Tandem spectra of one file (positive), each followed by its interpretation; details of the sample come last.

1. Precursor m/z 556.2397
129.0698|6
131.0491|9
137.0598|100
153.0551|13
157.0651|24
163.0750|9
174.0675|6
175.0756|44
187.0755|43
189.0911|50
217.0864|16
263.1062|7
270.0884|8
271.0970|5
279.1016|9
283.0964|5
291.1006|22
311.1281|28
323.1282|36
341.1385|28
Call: C26H34O12, [M+NH4]+, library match (level 2). SMILES COc1cc(C(O)C2COC(c3ccc(OC4OC(CO)C(O)C(O)C4O)c(OC)c3)C2CO)ccc1O Stereochemistry is not determined. Class: Lignans, neolignans and related compounds / Lignan glycosides. Eluted at 1.7 min.
Peak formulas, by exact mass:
  137.0598 = C8H9O2+
  153.0551 = C8H9O3+
  157.0651 = C11H9O+
  163.0750 = C10H11O2+
  175.0756 = C11H11O2+
  187.0755 = C12H11O2+
  189.0911 = C12H13O2+
  217.0864 = C13H13O3+
  271.0970 = C16H15O4+
  279.1016 = C18H15O3+
  291.1006 = C19H15O3+

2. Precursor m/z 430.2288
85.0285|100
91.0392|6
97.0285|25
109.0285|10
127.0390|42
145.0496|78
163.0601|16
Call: Ion C17H36NO11+, likely [M+NH4]+ of C17H32O11; structure open. Likely class: Fatty Acyls. Confidence 0.93. Eluted at 1.7 min.
Peak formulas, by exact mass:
  85.0285 = C4H5O2+
  91.0392 = C3H7O3+
  97.0285 = C5H5O2+
  109.0285 = C6H5O2+
  127.0390 = C6H7O3+
  145.0496 = C6H9O4+
  163.0601 = C6H11O5+
Possible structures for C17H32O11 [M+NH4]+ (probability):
  CCCCCOC1OC(CO)C(OC2OC(CO)C(O)C(O)C2O)C(O)C1O (0.07)
  CCCC(C)OC1OC(COC2OC(CO)C(O)C(O)C2O)C(O)C(O)C1O (0.04)
  Isopentyl gentiobioside, CC(C)CCOC1OC(COC2OC(CO)C(O)C(O)C2O)C(O)C(O)C1O (0.03)
  not listed (0.86)

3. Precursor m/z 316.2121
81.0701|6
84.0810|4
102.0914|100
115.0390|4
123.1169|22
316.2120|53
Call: Ion C16H30NO5+, likely [M+H]+ of C16H29NO5; structure open. Likely class: Fatty Acyls. Confidence 0.91. Eluted at 1.8 min.
Peak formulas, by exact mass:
  81.0701 = C6H9+
  84.0810 = C5H10N+
  102.0914 = C5H12NO+
  115.0390 = C5H7O3+
  123.1169 = C9H15+
  316.2120 = precursor
Possible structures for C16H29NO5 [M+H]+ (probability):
  COC(=O)CCC(=O)OCCN1C(C)(C)CC(O)CC1(C)C (0.11)
  CC1(C)CC(OC(=O)CCCC(=O)O)CC(C)(C)N1CCO (in silico) (0.03)
  COC(=O)CCC(=O)OC1CC(C)(C)N(CCO)C(C)(C)C1 (in silico) (0.03)
  not listed (0.83)

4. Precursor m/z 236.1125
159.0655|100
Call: The ion is C9H18NO6+. Confidence 0.92. Eluted at 1.9 min.
Peak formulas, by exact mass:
  159.0655 = C7H11O4+ loss of C2H7NO2
Possible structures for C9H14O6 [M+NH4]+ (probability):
  triacetin, CC(=O)OCC(COC(C)=O)OC(C)=O (0.38)
  not listed (0.62)

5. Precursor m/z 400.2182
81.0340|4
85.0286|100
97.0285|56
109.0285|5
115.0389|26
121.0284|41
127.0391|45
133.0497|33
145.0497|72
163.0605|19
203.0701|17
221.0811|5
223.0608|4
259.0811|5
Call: Ion C16H34NO10+, likely [M+NH4]+ of C16H30O10; structure open. Likely class: Fatty Acyls. Confidence 0.98. Eluted at 1.9 min.
Peak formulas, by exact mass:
  81.0340 = C5H5O+
  85.0286 = C4H5O2+
  97.0285 = C5H5O2+
  109.0285 = C6H5O2+
  115.0389 = C5H7O3+
  121.0284 = C7H5O2+
  127.0391 = C6H7O3+
  133.0497 = C5H9O4+
  145.0497 = C6H9O4+
  163.0605 = C6H11O5+
  203.0701 = C12H11O3+
Possible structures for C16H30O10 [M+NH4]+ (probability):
  CC(C)CCOC1OC(COC2OCC(O)C(O)C2O)C(O)C(O)C1O (0.13)
  CCCCCOC1OC(COC2OCC(O)C(O)C2O)C(O)C(O)C1O (in silico) (0.07)
  not listed (0.80)

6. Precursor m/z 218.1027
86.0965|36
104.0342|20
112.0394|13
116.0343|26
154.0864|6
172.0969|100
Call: Ion C9H16NO5+, likely [M+H]+ of C9H15NO5; structure open. Likely class: Carboxylic acids and derivatives. Confidence 1.00. Eluted at 2.0 min.
Peak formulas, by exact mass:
  86.0965 = C5H12N+
  104.0342 = C3H6NO3+
  112.0394 = C5H6NO2+
  116.0343 = C4H6NO3+
  154.0864 = C8H12NO2+ loss of CH2O2 + H2O
  172.0969 = C8H14NO3+ loss of CH2O2
Possible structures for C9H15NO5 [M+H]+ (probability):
  2-[(2-carboxyacetyl)amino]-4-methylpentanoic acid, CC(C)CC(NC(=O)CC(=O)O)C(=O)O (in silico) (0.20)
  not listed (0.80)

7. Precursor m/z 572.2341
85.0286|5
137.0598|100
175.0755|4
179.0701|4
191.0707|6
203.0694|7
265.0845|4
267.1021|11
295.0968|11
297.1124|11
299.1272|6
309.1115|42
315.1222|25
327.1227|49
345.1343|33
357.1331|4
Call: Ion C26H38NO13+, likely [M+NH4]+ of C26H34O13; structure open. Confidence 0.98. Eluted at 2.1 min.
Peak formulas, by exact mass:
  85.0286 = C4H5O2+
  137.0598 = C8H9O2+
  175.0755 = C11H11O2+
  179.0701 = C10H11O3+
  191.0707 = C11H11O3+
  203.0694 = C12H11O3+
  265.0845 = C17H13O3+
  267.1021 = C17H15O3+
  295.0968 = C18H15O4+
  297.1124 = C18H17O4+
  299.1272 = C18H19O4+
  309.1115 = C19H17O4+
  315.1222 = C18H19O5+
  345.1343 = C19H21O6+
Possible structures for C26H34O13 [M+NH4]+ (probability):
  COc1cc(C2OCC(O)(Cc3ccc(OC4OC(CO)C(O)C(O)C4O)c(OC)c3)C2(O)CO)ccc1O (0.06)
  COc1cc(CC2(O)COC(c3ccc(OC4OC(CO)C(O)C(O)C4O)c(OC)c3)C2(O)CO)ccc1O (0.04)
  not listed (0.90)

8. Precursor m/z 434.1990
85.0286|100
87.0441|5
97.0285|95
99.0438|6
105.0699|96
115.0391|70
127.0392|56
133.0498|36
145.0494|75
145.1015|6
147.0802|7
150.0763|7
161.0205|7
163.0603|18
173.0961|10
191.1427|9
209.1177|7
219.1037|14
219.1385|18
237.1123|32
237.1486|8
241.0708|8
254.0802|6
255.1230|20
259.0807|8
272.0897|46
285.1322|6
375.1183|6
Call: The ion is C17H33NNaO10+. This ion alone may not settle the call. Confidence 0.94. Eluted at 2.2 min.
Peak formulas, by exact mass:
  85.0286 = C4H5O2+
  87.0441 = C4H7O2+
  97.0285 = C5H5O2+
  99.0438 = C5H7O2+
  105.0699 = C8H9+
  115.0391 = C5H7O3+
  127.0392 = C6H7O3+
  133.0498 = C5H9O4+
  145.0494 = C6H9O4+
  145.1015 = C11H13+
  147.0802 = C10H11O+
  150.0763 = C5H12NO4+
  163.0603 = C6H11O5+
  173.0961 = C12H13O+
  191.1427 = C13H19O+
  209.1177 = C12H17O3+
  219.1037 = C16H13N+•
  219.1385 = C14H19O2+
  237.1123 = C13H17O4+
  237.1486 = C14H21O3+

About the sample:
Organism: Cucumis melo
Instrument: Q Exactive
Material: root
Treatment: uninoculated control
Dataset: bacterized plants
Repository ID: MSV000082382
